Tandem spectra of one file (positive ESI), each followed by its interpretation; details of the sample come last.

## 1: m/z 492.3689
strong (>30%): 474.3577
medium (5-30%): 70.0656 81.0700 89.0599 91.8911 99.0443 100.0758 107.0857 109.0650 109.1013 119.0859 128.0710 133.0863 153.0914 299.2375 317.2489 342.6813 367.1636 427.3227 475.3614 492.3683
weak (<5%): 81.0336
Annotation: Composition C29H50NO5+; not identified further. Retention time: 198 s.
Peak formulas, by exact mass: 492.3683: C29H50NO5+ (precursor); 474.3577: C29H48NO4+ (loss of H2O); 427.3227: C28H43O3+ (loss of CH7NO2); 317.2489: C21H33O2+; 299.2375: C21H31O+; 153.0914: C9H13O2+; 128.0710: C6H10NO2+; 119.0859: C9H11+; 109.1013: C8H13+; 109.0650: C7H9O+; 107.0857: C8H11+; 100.0758: C5H10NO+; 99.0443: C5H7O2+; 81.0700: C6H9+; 81.0336: C5H5O+; 70.0656: C4H8N+

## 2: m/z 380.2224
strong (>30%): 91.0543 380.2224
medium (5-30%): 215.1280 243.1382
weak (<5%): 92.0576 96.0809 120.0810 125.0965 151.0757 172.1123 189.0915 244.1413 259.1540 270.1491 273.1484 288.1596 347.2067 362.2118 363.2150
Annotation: Composition C24H30NO3+; not identified further. Likely class: Piperidines. Retention time: 203 s.
Peak formulas, by exact mass: 380.2224: C24H30NO3+ (precursor); 362.2118: C24H28NO2+ (loss of H2O); 288.1596: C17H22NO3+ (loss of C7H8); 273.1484: C17H21O3+; 243.1382: C16H19O2+; 172.1123: C12H14N+; 151.0757: C9H11O2+; 91.0543: C7H7+

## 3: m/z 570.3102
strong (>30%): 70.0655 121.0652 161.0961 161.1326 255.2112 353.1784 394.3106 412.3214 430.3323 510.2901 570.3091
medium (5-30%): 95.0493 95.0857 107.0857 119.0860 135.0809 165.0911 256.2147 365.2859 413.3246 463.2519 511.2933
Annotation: Ion C29H48NO8S+, likely [M+H]+ of C29H47NO8S; structure open. Likely class: Steroids and steroid derivatives. Retention time: 211 s.
Peak formulas, by exact mass: 570.3091: C29H48NO8S+ (precursor); 510.2901: C27H44NO6S+ (loss of C2H4O2); 463.2519: C26H39O5S+; 430.3323: C27H44NO3+; 412.3214: C27H42NO2+; 394.3106: C27H40NO+; 365.2859: C26H37O+; 353.1784: C19H29O4S+; 255.2112: C19H27+; 165.0911: C10H13O2+; 161.1326: C12H17+; 161.0961: C11H13O+; 135.0809: C9H11O+; 121.0652: C8H9O+; 119.0860: C9H11+; 107.0857: C8H11+; 95.0857: C7H11+; 95.0493: C6H7O+; 70.0655: C4H8N+

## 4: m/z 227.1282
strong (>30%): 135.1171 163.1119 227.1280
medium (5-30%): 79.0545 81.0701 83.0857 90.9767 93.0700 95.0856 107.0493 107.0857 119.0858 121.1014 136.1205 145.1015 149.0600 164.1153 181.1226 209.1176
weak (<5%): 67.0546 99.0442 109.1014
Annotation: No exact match. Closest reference: Dihydroactinidiolide, CC1(C)CCCC2(C)OC(=O)C=C12 ([M+H]+ 181.1223), shifted by +46.0055 (+CH2O2). Ion C12H19O4+, neutral C12H18O4. The link is tentative. Retention time: 214 s.
Peak formulas, by exact mass: 227.1280: C12H19O4+ (precursor); 209.1176: C12H17O3+ (loss of H2O); 181.1226: C11H17O2+ (loss of CH2O2); 163.1119: C11H15O+ (loss of CH2O2 + H2O); 149.0600: C9H9O2+ (loss of C3H10O2); 145.1015: C11H13+ (loss of CH6O4); 135.1171: C10H15+ (loss of C2H4O4); 121.1014: C9H13+; 119.0858: C9H11+; 109.1014: C8H13+; 107.0857: C8H11+; 107.0493: C7H7O+; 99.0442: C5H7O2+; 95.0856: C7H11+; 93.0700: C7H9+; 81.0701: C6H9+; 79.0545: C6H7+; 67.0546: C5H7+

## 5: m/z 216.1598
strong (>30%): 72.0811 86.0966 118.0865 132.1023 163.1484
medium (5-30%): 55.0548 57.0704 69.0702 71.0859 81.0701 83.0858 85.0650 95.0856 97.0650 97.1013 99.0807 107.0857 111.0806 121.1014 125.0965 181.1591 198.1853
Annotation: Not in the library, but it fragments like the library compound (CCCCCCCCC(=O)NC(CCC)C(=O)O) offset by -42.0470 = -C3H6. Ion C11H22NO3+, neutral C11H21NO3. The link is tentative. Retention time: 215 s.
Peak formulas, by exact mass: 132.1023: C6H14NO2+ (loss of C5H8O); 125.0965: C8H13O+ (loss of C3H9NO2); 121.1014: C9H13+ (loss of C2H9NO3); 118.0865: C5H12NO2+ (loss of C6H10O); 111.0806: C7H11O+; 107.0857: C8H11+; 99.0807: C6H11O+; 97.1013: C7H13+; 97.0650: C6H9O+; 95.0856: C7H11+; 86.0966: C5H12N+; 85.0650: C5H9O+; 83.0858: C6H11+; 81.0701: C6H9+; 72.0811: C4H10N+; 71.0859: C5H11+; 69.0702: C5H9+; 57.0704: C4H9+; 55.0548: C4H7+

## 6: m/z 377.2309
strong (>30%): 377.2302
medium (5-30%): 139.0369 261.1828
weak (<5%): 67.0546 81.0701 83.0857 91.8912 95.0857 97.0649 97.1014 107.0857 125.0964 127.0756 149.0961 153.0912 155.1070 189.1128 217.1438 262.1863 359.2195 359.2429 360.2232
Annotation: Ion C20H34NaO5+, likely [M+Na]+ of C20H34O5; structure open. Retention time: 223 s.
Peak formulas, by exact mass: 377.2302: C20H34NaO5+ (precursor); 359.2195: C20H32NaO4+ (loss of H2O); 261.1828: C15H26NaO2+; 217.1438: C11H21O4+; 155.1070: C9H15O2+; 153.0912: C9H13O2+; 139.0369: C5H8NaO3+; 125.0964: C8H13O+; 107.0857: C8H11+; 97.1014: C7H13+; 95.0857: C7H11+; 83.0857: C6H11+

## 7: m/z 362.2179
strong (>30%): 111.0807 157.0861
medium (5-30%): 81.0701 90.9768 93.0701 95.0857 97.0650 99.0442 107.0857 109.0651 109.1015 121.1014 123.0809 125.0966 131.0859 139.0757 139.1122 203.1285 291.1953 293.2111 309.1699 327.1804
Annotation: Ion C17H32NO7+, likely [M+NH4]+ of C17H28O7; structure open. Retention time: 225 s.
Structure candidates for C17H28O7 [M+NH4]+, most likely first: 28% Monic acid A, CC(=CC(=O)O)CC1OCC(CC2OC2C(C)C(C)O)C(O)C1O; 72% other
Peak formulas, by exact mass: 327.1804: C17H27O6+ (loss of H2O + NH3); 309.1699: C17H25O5+ (loss of 2 H2O + NH3); 203.1285: C10H19O4+; 157.0861: C8H13O3+; 139.1122: C9H15O+; 139.0757: C8H11O2+; 131.0859: C10H11+; 125.0966: C8H13O+; 123.0809: C8H11O+; 121.1014: C9H13+; 111.0807: C7H11O+; 109.1015: C8H13+; 109.0651: C7H9O+; 107.0857: C8H11+; 99.0442: C5H7O2+; 97.0650: C6H9O+; 95.0857: C7H11+; 93.0701: C7H9+; 81.0701: C6H9+

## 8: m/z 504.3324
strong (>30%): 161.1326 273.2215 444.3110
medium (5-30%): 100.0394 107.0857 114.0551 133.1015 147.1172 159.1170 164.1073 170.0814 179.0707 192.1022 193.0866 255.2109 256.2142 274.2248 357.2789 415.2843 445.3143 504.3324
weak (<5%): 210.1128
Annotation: Composition C29H46NO6+; not identified further. Likely class: Steroids and steroid derivatives. Retention time: 232 s.
Peak formulas, by exact mass: 504.3324: C29H46NO6+ (precursor); 444.3110: C27H42NO4+ (loss of C2H4O2); 415.2843: C26H39O4+ (loss of C3H7NO2); 357.2789: C24H37O2+; 273.2215: C19H29O+; 255.2109: C19H27+; 210.1128: C11H16NO3+; 193.0866: C11H13O3+; 192.1022: C11H14NO2+; 179.0707: C10H11O3+; 170.0814: C8H12NO3+; 164.1073: C10H14NO+; 161.1326: C12H17+; 159.1170: C12H15+; 147.1172: C11H15+; 133.1015: C10H13+; 114.0551: C5H8NO2+; 107.0857: C8H11+; 100.0394: C4H6NO2+

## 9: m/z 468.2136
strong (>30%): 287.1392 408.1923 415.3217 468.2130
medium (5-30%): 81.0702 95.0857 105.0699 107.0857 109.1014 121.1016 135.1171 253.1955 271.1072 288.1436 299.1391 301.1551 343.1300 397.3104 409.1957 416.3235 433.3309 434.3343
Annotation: Ion C25H30N3O6+, likely [M+H]+ of C25H29N3O6; structure open. Likely class: Tetrapyrroles and derivatives. Retention time: 233 s.
Peak formulas, by exact mass: 468.2130: C25H30N3O6+ (precursor); 408.1923: C23H26N3O4+ (loss of C2H4O2); 343.1300: C18H19N2O5+; 301.1551: C17H21N2O3+; 299.1391: C17H19N2O3+; 287.1392: C16H19N2O3+; 271.1072: C15H15N2O3+; 253.1955: C19H25+; 135.1171: C10H15+; 121.1016: C9H13+; 109.1014: C8H13+; 107.0857: C8H11+; 105.0699: C8H9+; 95.0857: C7H11+; 81.0702: C6H9+

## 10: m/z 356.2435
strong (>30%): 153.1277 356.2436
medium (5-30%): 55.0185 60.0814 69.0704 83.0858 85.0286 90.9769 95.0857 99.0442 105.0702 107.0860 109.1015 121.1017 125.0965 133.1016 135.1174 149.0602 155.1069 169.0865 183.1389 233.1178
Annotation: [M+H]+ of CAR 12:2;O, C19H33NO5 (rule-based lipid annotation). Only the carbons, unsaturation and extra oxygens of the chain are known. Retention time: 242 s.
Peak formulas, by exact mass: 356.2436: C19H34NO5+ (precursor); 183.1389: C11H19O2+; 169.0865: C9H13O3+; 155.1069: C9H15O2+; 153.1277: C10H17O+; 149.0602: C9H9O2+; 135.1174: C10H15+; 133.1016: C10H13+; 125.0965: C8H13O+; 121.1017: C9H13+; 109.1015: C8H13+; 107.0860: C8H11+; 105.0702: C8H9+; 99.0442: C5H7O2+; 95.0857: C7H11+; 85.0286: C4H5O2+; 83.0858: C6H11+; 69.0704: C5H9+; 60.0814: C3H10N+; 55.0185: C3H3O+

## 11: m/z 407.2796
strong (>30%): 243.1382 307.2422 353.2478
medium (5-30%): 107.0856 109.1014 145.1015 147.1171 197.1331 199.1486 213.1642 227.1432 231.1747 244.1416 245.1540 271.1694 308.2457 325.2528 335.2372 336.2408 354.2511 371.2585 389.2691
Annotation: [M+H]+ of 3-alpha-7-beta-12-keto (C24H38O5); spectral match. C1C(O)C2C(CC(=O)C3(C)C(C(C)CCC(=O)O)CCC23)C2(C)CCC(O)CC12. Compound class: Steroids and steroid derivatives. Retention time: 243 s.
Peak formulas, by exact mass: 389.2691: C24H37O4+ (loss of H2O); 371.2585: C24H35O3+ (loss of 2 H2O); 353.2478: C24H33O2+ (loss of 3 H2O); 335.2372: C24H31O+ (loss of H8O4); 325.2528: C23H33O+ (loss of CH6O4); 307.2422: C23H31+; 245.1540: C16H21O2+; 231.1747: C16H23O+; 213.1642: C16H21+; 199.1486: C15H19+; 197.1331: C15H17+; 147.1171: C11H15+; 145.1015: C11H13+; 109.1014: C8H13+; 107.0856: C8H11+

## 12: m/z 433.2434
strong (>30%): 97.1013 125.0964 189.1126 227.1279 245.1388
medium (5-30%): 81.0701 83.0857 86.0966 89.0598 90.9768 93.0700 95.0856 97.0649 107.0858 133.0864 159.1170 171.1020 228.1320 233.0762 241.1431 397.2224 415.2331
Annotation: Formula only (level 4): C21H36O9, [M+H]+. Retention time: 244 s.
Peak formulas, by exact mass: 415.2331: C21H35O8+ (loss of H2O); 397.2224: C21H33O7+ (loss of 2 H2O); 245.1388: C12H21O5+; 241.1431: C13H21O4+; 227.1279: C12H19O4+; 189.1126: C9H17O4+; 171.1020: C9H15O3+; 159.1170: C12H15+; 133.0864: C6H13O3+; 125.0964: C8H13O+; 107.0858: C8H11+; 97.1013: C7H13+; 97.0649: C6H9O+; 95.0856: C7H11+; 93.0700: C7H9+; 89.0598: C4H9O2+; 83.0857: C6H11+; 81.0701: C6H9+

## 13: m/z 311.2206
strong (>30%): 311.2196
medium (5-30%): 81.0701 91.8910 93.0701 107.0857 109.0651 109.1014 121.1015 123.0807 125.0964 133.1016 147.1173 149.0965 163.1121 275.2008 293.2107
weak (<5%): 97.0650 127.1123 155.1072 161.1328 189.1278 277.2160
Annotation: Not annotated. Retention time: 245 s.

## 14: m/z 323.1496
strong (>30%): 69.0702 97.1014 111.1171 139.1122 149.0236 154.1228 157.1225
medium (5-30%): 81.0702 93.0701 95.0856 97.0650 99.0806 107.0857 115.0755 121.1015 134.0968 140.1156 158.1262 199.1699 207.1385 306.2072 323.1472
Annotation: Ion C17H23O6+, likely [M+H]+ of C17H22O6; structure open. Retention time: 247 s.
Structure candidates for C17H22O6 [M+H]+, most likely first: 8% mono(6-carboxy-2-methylheptyl) phthalate, CC(CCCC(C)C(=O)O)COC(=O)c1ccccc1C(=O)O; 4% Mono-carboxy isooctyl phthalate, CC(CCCCCCC(=O)O)OC(=O)c1ccccc1C(=O)O; 88% other
Peak formulas, by exact mass: 323.1472: C17H23O6+ (precursor); 207.1385: C13H19O2+; 157.1225: C9H17O2+; 149.0236: C8H5O3+; 139.1122: C9H15O+; 121.1015: C9H13+; 115.0755: C6H11O2+; 111.1171: C8H15+; 107.0857: C8H11+; 99.0806: C6H11O+; 97.1014: C7H13+; 97.0650: C6H9O+; 95.0856: C7H11+; 93.0701: C7H9+; 81.0702: C6H9+; 69.0702: C5H9+

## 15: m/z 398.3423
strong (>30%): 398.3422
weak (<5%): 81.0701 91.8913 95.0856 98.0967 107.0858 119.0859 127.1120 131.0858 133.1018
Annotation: Composition C27H44NO+; not identified further. Likely class: Steroids and steroid derivatives. Retention time: 249 s.
Peak formulas, by exact mass: 398.3422: C27H44NO+ (precursor); 133.1018: C10H13+; 131.0858: C10H11+; 127.1120: C8H15O+; 119.0859: C9H11+; 107.0858: C8H11+; 98.0967: C6H12N+; 95.0856: C7H11+; 81.0701: C6H9+

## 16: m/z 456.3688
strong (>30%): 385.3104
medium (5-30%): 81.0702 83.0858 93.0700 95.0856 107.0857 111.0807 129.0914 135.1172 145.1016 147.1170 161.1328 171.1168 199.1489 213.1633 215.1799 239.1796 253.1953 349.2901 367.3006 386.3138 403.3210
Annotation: Ion C26H50NO5+, likely [M+NH4]+ of C26H46O5; structure open. Likely class: Steroids and steroid derivatives. Retention time: 251 s.
Structure candidates for C26H46O5 [M+NH4]+, most likely first: 9% CC(O)C(O)CCC(C)C1CCC2C3C(O)CC4CC(O)CCC4(C)C3CC(O)C12C; 7% CC(CCC(O)CCO)C1CCC2C3C(O)CC4CC(O)CCC4(C)C3CC(O)C12C; 84% other
Peak formulas, by exact mass: 403.3210: C26H43O3+ (loss of 2 H2O + NH3); 385.3104: C26H41O2+ (loss of H9NO3); 367.3006: C26H39O+ (loss of H11NO4); 239.1796: C18H23+; 215.1799: C16H23+; 213.1633: C16H21+; 199.1489: C15H19+; 171.1168: C13H15+; 161.1328: C12H17+; 147.1170: C11H15+; 145.1016: C11H13+; 135.1172: C10H15+; 129.0914: C7H13O2+; 111.0807: C7H11O+; 107.0857: C8H11+; 95.0856: C7H11+; 93.0700: C7H9+; 83.0858: C6H11+; 81.0702: C6H9+

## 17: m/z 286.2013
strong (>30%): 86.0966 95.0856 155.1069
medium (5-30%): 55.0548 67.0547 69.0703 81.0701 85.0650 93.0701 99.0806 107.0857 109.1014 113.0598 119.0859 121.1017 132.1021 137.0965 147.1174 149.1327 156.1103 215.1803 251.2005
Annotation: Composition C15H28NO4+; not identified further. Likely class: Carboxylic acids and derivatives. Retention time: 252 s.
Peak formulas, by exact mass: 155.1069: C9H15O2+; 149.1327: C11H17+; 147.1174: C11H15+; 137.0965: C9H13O+; 132.1021: C6H14NO2+; 121.1017: C9H13+; 119.0859: C9H11+; 113.0598: C6H9O2+; 109.1014: C8H13+; 107.0857: C8H11+; 99.0806: C6H11O+; 95.0856: C7H11+; 93.0701: C7H9+; 86.0966: C5H12N+; 85.0650: C5H9O+; 81.0701: C6H9+; 69.0703: C5H9+; 67.0547: C5H7+; 55.0548: C4H7+

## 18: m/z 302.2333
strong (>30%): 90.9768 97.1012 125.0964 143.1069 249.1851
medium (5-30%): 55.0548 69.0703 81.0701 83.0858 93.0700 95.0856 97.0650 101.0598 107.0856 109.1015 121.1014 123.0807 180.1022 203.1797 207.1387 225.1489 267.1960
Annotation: Ion C16H32NO4+, likely [M+NH4]+ of C16H28O4; structure open. Retention time: 254 s.
Peak formulas, by exact mass: 267.1960: C16H27O3+ (loss of H2O + NH3); 249.1851: C16H25O2+ (loss of 2 H2O + NH3); 225.1489: C13H21O3+ (loss of C3H11NO); 207.1387: C13H19O2+ (loss of C3H13NO2); 203.1797: C15H23+ (loss of CH9NO4); 143.1069: C8H15O2+; 125.0964: C8H13O+; 123.0807: C8H11O+; 121.1014: C9H13+; 109.1015: C8H13+; 107.0856: C8H11+; 101.0598: C5H9O2+; 97.1012: C7H13+; 97.0650: C6H9O+; 95.0856: C7H11+; 93.0700: C7H9+; 83.0858: C6H11+; 81.0701: C6H9+; 69.0703: C5H9+; 55.0548: C4H7+

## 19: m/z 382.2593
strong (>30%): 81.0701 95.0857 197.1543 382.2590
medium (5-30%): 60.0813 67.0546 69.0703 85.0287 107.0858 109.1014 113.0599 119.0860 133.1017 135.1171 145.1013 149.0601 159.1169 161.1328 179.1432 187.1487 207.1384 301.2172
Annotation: CAR 14:3;O, C21H35NO5, [M+H]+; acylcarnitine by its class-specific fragments. Retention time: 257 s.
Peak formulas, by exact mass: 382.2590: C21H36NO5+ (precursor); 301.2172: C20H29O2+ (loss of CH7NO3); 207.1384: C13H19O2+; 197.1543: C12H21O2+; 187.1487: C14H19+; 179.1432: C12H19O+; 161.1328: C12H17+; 159.1169: C12H15+; 149.0601: C9H9O2+; 145.1013: C11H13+; 135.1171: C10H15+; 133.1017: C10H13+; 119.0860: C9H11+; 113.0599: C6H9O2+; 109.1014: C8H13+; 107.0858: C8H11+; 95.0857: C7H11+; 85.0287: C4H5O2+; 81.0701: C6H9+; 69.0703: C5H9+; 67.0546: C5H7+; 60.0813: C3H10N+

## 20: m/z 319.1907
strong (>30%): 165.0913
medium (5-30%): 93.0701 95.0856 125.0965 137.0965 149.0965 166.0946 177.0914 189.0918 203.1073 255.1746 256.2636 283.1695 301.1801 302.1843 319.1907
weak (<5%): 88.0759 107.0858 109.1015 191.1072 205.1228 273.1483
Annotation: Composition C19H27O4+; not identified further. Retention time: 260 s.
Peak formulas, by exact mass: 319.1907: C19H27O4+ (precursor); 301.1801: C19H25O3+ (loss of H2O); 283.1695: C19H23O2+ (loss of 2 H2O); 273.1483: C17H21O3+ (loss of C2H6O); 255.1746: C18H23O+ (loss of CH2O2 + H2O); 205.1228: C13H17O2+; 203.1073: C13H15O2+; 191.1072: C12H15O2+; 189.0918: C12H13O2+; 177.0914: C11H13O2+; 165.0913: C10H13O2+; 149.0965: C10H13O+; 137.0965: C9H13O+; 125.0965: C8H13O+; 109.1015: C8H13+; 107.0858: C8H11+; 95.0856: C7H11+; 93.0701: C7H9+

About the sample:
Source: Homo sapiens
Mass spectrometer: Q Exactive
Study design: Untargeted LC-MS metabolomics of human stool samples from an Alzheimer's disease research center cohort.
This injection: material: stool
Title: U19 Stanford ADRC Samples
MassIVE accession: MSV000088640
